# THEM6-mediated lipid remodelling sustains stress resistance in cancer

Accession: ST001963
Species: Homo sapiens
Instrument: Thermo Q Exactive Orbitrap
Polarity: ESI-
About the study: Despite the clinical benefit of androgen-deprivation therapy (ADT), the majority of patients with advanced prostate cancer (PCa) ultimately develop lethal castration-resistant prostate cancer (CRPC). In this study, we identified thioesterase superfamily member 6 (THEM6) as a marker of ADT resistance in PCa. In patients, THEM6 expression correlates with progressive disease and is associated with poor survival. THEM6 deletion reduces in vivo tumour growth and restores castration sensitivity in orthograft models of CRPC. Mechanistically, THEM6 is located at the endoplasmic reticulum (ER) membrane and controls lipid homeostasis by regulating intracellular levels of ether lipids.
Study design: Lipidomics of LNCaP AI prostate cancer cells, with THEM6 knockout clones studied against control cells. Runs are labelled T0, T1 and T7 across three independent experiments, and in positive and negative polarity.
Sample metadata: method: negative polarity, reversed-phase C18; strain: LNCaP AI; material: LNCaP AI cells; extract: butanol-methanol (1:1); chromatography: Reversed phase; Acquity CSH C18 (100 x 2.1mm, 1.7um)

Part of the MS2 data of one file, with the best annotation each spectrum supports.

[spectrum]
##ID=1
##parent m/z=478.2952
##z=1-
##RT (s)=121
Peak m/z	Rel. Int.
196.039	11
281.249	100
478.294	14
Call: C23H45NO7P-; most likely C23H46NO7P as [M-H]-. No structure assigned.

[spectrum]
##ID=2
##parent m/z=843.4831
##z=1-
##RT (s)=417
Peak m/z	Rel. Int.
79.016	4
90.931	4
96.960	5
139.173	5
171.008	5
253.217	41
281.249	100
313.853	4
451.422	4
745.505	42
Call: Lipid PI 32:1 (C41H77O13P, [M+Cl]-); chains and positions are not fixed. Another ion of the same compound would help confirm this.

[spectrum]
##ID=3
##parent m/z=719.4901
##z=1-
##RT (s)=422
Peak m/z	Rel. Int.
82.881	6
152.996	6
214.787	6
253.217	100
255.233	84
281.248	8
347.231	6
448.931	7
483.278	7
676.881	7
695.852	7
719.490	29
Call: Main product ions: 281.248 C18H33O2-, 255.233 C16H31O2-, 253.217 C16H29O2-. Head-group and chain ions give phosphatidylglycerol (or its isomer BMP): PG 16:0_16:1, C38H73O10P, [M-H]-.

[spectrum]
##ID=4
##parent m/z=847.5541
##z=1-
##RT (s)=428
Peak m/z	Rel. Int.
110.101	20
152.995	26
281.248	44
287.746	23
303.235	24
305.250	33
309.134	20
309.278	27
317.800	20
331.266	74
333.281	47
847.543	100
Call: Level 3: PG 42:7 | C48H81O10P | [M-H]-. Only the total of carbons and double bonds is known.

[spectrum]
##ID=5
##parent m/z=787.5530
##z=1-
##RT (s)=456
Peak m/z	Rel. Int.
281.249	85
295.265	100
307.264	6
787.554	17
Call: C43H80O10P-; most likely C43H81O10P as [M-H]-. No structure assigned.

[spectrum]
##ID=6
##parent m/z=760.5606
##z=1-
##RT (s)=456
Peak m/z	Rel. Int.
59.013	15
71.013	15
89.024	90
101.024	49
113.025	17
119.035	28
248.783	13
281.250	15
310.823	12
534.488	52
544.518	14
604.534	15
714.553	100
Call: Composition C41H78NO11-; not identified further.

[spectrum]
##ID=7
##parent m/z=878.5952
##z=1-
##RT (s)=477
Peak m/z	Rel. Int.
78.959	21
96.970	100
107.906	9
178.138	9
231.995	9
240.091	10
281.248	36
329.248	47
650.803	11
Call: C49H85NO10P-; most likely C48H84NO8P as [M+HCOO]-. No structure assigned.

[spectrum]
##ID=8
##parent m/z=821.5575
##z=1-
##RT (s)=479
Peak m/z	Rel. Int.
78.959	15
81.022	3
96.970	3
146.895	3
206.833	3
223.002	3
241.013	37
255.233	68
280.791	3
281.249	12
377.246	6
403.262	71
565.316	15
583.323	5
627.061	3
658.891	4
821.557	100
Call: Assigned ions: 403.262 C21H40O5P-, 255.233 C16H31O2-, 241.013 C6H10O8P-, 78.959 O3P-. Composition C43H82O12P-; not identified further. Class: Glycerophospholipids.

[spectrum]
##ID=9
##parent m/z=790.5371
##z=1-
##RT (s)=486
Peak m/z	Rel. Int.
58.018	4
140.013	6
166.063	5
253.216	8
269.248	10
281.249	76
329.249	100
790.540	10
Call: C45H77NO8P-; most likely C45H78NO8P as [M-H]-. No structure assigned. Class: Glycerophospholipids.

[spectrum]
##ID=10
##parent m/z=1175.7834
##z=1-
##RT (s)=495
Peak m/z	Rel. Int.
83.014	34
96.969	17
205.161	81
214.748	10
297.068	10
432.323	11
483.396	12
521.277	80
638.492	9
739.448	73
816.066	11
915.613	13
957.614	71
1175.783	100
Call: Tentative: Antioxidant 1010 (C73H108O12, [M-H]-), CC(C)(C)c1cc(CCC(=O)OCC(COC(=O)CCc2cc(C(C)(C)C)c(O)c(C(C)(C)C)c2)(COC(=O)CCc2cc(C(C)(C)C)c(O)c(C(C)(C)C)c2)COC(=O)CCc2cc(C(C)(C)C)c(O)c(C(C)(C)C)c2)cc(C(C)(C)C)c1O, or a close isomer.

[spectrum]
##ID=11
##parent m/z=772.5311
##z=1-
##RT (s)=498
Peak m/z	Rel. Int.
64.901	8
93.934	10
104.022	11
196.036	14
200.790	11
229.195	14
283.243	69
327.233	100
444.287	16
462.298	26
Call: Peaks explained: 462.298 C23H45NO6P-, 444.287 C23H43NO5P-, 327.233 C22H31O2-, 283.243 C21H31-. Composition C45H75NO7P-; not identified further.

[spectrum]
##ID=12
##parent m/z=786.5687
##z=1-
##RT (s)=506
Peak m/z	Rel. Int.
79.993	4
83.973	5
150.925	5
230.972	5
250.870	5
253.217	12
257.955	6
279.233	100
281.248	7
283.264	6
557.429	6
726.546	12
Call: C43H81NO9P-; most likely C42H80NO7P as [M+HCOO]-. No structure assigned.

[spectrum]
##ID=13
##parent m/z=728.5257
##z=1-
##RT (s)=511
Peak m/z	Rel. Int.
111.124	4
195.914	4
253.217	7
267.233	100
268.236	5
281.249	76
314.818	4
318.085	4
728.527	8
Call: Tentative composition C40H75NO8P-.

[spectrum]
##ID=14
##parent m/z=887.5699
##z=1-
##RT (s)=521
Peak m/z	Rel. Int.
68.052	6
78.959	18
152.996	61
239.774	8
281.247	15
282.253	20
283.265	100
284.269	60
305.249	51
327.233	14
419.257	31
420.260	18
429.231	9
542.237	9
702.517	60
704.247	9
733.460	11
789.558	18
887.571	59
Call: Fragment formulas: 419.257 C21H40O6P-, 305.249 C20H33O2-, 283.265 C18H35O2-, 152.996 C3H6O5P-. Lipid PI 38:3 (C47H85O13P, [M-H]-); chains and positions are not fixed.

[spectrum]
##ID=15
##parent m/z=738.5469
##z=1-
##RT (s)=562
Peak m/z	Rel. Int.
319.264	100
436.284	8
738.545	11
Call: Assigned ions: 436.284 C21H43NO6P-, 319.264 C21H35O2-. Composition C42H77NO7P-; not identified further.

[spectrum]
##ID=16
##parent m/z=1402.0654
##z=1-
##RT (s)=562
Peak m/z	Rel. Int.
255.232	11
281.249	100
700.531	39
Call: Composition C78H151N2O14P2-; not identified further. Another ion of the same compound would help confirm this.

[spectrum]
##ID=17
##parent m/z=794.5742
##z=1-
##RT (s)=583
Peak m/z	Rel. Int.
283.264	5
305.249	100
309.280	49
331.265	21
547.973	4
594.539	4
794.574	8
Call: C45H81NO8P-; most likely C45H82NO8P as [M-H]-. No structure assigned.

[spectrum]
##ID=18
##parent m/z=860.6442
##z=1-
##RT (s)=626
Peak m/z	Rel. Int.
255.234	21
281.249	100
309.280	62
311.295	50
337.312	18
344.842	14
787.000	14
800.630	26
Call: Assigned ions: 337.312 C22H41O2-, 311.295 C20H39O2-, 309.280 C20H37O2-, 281.249 C18H33O2-, 255.234 C16H31O2-. C47H91NO10P-; most likely C46H90NO8P as [M+HCOO]-. No structure assigned.

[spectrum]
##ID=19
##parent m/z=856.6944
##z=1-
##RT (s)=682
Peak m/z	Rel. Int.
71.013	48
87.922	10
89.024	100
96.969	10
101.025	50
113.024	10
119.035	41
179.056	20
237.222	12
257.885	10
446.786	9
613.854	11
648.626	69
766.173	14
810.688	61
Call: Assigned ions: 101.025 C4H5O3-, 89.024 C3H5O3-, 71.013 C3H3O2-. Composition C49H94NO10-; not identified further.

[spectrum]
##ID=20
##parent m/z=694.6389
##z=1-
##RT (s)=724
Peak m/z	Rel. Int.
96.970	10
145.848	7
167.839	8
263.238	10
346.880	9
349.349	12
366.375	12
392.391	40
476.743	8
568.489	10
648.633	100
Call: Fragments: 648.633 C42H82NO3-, 392.391 C26H50NO-, 366.375 C24H48NO-, 349.349 C24H45O-. Composition C43H84NO5-; not identified further. Class: Sphingolipids.
